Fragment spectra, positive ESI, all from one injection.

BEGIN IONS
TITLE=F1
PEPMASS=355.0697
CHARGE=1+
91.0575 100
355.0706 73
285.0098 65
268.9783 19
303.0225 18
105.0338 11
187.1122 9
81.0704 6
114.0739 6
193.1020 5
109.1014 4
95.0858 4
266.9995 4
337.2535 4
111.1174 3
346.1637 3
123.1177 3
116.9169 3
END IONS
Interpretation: No annotation. Retention 11.3 min.

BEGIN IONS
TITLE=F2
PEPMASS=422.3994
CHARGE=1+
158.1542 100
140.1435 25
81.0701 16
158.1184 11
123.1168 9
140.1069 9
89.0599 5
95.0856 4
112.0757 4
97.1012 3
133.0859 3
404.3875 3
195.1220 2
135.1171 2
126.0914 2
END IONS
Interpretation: Fragments: 158.1542 C9H20NO+, 140.1435 C9H18N+. The ion is C27H52NO2+. Retention 11.8 min.

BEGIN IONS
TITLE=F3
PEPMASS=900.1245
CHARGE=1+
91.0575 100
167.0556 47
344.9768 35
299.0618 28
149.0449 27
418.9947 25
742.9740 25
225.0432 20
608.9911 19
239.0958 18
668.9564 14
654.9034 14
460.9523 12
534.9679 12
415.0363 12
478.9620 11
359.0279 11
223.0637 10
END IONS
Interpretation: No confident match or formula. Retention 11.5 min.

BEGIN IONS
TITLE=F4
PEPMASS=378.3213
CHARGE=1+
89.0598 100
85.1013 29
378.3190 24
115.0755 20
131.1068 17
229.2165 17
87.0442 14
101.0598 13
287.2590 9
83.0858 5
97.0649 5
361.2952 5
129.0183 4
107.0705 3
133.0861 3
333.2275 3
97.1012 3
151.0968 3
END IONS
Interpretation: Fragments: 229.2165 C14H29O2+, 131.1068 C7H15O2+, 115.0755 C6H11O2+, 85.1013 C6H13+. Ion C20H44NO5+, likely [M+NH4]+ of C20H40O5; structure open. Retention 11.0 min.

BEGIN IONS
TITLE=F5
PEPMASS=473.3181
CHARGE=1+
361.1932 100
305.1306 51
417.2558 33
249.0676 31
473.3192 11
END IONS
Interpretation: Ion C29H46O3P+, likely [M+H]+ of C29H45O3P; structure open. Retention 12.0 min.
Possible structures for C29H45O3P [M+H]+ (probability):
- CC(C)(C)c1ccc(OP(C)(=O)Oc2ccc(C(C)(C)C)cc2C(C)(C)C)c(C(C)(C)C)c1 (25%)
- bis(2,4-ditert-butylphenyl) methyl phosphite, COP(Oc1ccc(C(C)(C)C)cc1C(C)(C)C)Oc1ccc(C(C)(C)C)cc1C(C)(C)C (14%)
- Cc1cc(C(C)(C)C)c(OP(O)Oc2ccc(C(C)(C)C)cc2C(C)(C)C)c(C(C)(C)C)c1 (11%)
- not listed (50%)

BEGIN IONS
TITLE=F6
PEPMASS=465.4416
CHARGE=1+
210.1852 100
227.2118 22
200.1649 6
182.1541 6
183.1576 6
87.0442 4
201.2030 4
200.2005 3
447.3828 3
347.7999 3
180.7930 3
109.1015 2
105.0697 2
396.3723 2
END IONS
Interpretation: Fragments: 227.2118 C13H27N2O+, 210.1852 C13H24NO+, 200.1649 C11H22NO2+, 182.1541 C11H20NO+. The ion is C29H57N2O2+. Retention 12.0 min.

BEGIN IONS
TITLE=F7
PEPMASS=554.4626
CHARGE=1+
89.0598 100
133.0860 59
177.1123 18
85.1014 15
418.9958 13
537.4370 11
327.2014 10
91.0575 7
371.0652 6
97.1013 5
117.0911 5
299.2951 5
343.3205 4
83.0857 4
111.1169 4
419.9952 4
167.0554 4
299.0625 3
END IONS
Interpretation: Main product ions: 537.4370 C29H61O8+, 327.2014 C14H31O8+, 97.1013 C7H13+, 85.1014 C6H13+. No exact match. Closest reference: Polidocanol, CCCCCCCCCCCCOCCOCCOCCOCCOCCOCCOCCOCCOCCO ([M+NH4]+ 600.4681), shifted by -46.0055 (-CH2O2). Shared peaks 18, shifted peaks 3. Formula C29H60O8, [M+NH4]+. The scaffold is a hypothesis. Retention 11.7 min.

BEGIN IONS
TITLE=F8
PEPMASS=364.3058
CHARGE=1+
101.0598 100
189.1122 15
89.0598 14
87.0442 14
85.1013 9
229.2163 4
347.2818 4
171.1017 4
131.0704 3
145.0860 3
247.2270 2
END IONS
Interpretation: Assigned ions: 229.2163 C14H29O2+, 189.1122 C9H17O4+, 101.0598 C5H9O2+, 87.0442 C4H7O2+, 85.1013 C6H13+. Ion C19H42NO5+, likely [M+NH4]+ of C19H38O5; structure open. Retention 10.8 min.

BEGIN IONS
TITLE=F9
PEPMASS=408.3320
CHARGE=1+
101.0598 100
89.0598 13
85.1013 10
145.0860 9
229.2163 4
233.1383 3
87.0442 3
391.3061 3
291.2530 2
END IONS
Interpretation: Main product ions: 145.0860 C7H13O3+, 101.0598 C5H9O2+, 85.1013 C6H13+. Ion C21H46NO6+, likely [M+NH4]+ of C21H42O6; structure open. Retention 10.7 min.

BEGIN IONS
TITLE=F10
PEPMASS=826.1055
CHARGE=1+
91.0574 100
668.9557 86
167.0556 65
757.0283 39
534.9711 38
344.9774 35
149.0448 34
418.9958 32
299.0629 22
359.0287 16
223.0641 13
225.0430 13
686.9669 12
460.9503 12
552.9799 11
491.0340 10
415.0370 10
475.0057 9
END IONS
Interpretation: Not annotated. Retention 11.2 min.

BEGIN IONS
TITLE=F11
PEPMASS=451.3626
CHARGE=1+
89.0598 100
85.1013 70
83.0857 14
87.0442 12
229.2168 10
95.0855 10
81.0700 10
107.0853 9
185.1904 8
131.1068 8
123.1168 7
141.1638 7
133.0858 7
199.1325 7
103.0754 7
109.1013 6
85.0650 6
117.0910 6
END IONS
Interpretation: Assigned ions: 85.1013 C6H13+, 83.0857 C6H11+. Ion C24H51O7+, likely [M+H]+ of C24H50O7; structure open. Retention 10.8 min.

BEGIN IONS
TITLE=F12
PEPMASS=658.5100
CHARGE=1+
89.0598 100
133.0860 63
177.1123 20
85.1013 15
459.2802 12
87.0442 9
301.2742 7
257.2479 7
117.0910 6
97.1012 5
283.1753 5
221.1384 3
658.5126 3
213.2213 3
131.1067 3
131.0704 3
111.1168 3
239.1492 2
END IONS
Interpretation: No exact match. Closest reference: Polidocanol, CCCCCCCCCCCCOCCOCCOCCOCCOCCOCCOCCOCCOCCO ([M+NH4]+ 600.4681), shifted by +58.0419 (+C3H6O). (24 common, 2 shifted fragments) So [M+NH4]+ of C33H68O11. Treat the relationship as a lead only. Retention 11.1 min.

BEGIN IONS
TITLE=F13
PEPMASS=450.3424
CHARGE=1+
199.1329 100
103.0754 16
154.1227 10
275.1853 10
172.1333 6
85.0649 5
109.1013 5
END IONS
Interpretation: Assigned ions: 275.1853 C14H27O5+, 199.1329 C11H19O3+, 172.1333 C9H18NO2+, 154.1227 C9H16NO+, 103.0754 C5H11O2+, 85.0649 C5H9O+. Ion formula probably C23H48NO7+. Retention 10.7 min.

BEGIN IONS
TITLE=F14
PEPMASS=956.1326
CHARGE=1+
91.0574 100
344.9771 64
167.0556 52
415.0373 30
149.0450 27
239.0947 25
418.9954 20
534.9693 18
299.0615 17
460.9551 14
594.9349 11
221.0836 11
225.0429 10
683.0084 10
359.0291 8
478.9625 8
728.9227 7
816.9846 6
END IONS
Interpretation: Not annotated. Retention 11.5 min.

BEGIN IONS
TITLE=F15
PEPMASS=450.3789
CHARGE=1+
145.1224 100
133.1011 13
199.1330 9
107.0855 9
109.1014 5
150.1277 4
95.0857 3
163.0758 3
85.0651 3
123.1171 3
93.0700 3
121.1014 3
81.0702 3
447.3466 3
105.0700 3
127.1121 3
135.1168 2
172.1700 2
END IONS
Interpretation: Ion formula probably C24H52NO6+. This ion alone may not settle the call. Retention 10.9 min.

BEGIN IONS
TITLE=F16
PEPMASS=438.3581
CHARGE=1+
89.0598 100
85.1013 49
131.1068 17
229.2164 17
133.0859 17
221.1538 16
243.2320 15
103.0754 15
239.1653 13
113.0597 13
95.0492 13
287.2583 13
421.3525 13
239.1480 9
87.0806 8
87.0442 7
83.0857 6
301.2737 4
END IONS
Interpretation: The ion is C26H48NO4+. This ion alone may not settle the call. Retention 11.1 min.

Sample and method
Source given for the study: environmental samples
Acquired on: Q Exactive
Study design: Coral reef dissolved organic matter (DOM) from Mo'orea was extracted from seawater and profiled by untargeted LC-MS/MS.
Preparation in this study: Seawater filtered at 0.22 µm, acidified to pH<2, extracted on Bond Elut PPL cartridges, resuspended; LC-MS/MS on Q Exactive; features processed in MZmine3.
Setting: coral reef, Mo'orea
Material: seawater DOM (PPL extract)
Method: Q Exactive LC-MS/MS, PPL extract
Title: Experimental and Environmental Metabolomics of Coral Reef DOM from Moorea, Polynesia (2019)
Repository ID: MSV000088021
